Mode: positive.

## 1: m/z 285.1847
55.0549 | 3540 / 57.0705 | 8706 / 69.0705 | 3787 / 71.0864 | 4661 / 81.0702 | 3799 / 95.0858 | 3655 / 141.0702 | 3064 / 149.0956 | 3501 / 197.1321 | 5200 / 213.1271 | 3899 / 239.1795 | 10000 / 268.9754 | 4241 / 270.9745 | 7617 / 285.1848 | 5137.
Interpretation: Composition C19H25O2+; not identified further. tR 0.1 min.
Peak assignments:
- 285.1848 = C19H25O2+ (precursor)
- 239.1795 = C18H23+ (CH2O2 lost)
- 213.1271 = C15H17O+ (C4H8O lost)
- 197.1321 = C15H17+ (C4H8O2 lost)
- 149.0956 = C10H13O+ (C9H12O lost)
- 141.0702 = C11H9+ (C8H16O2 lost)
- 95.0858 = C7H11+ (C12H14O2 lost)
- 81.0702 = C6H9+
- 71.0864 = C5H11+
- 69.0705 = C5H9+
- 57.0705 = C4H9+
- 55.0549 = C4H7+

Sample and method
Source given for the study: environmental samples
Mass spectrometer: Q Exactive HF
Preparation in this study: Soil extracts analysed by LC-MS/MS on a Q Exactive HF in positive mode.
Method: positive mode LC-MS/MS, Q Exactive HF
Setting: forest
Material: forest soil
Dataset: Tuebingen Forest Soil Meta-Metabolome
Keywords: Soil, Meta-Metabolome
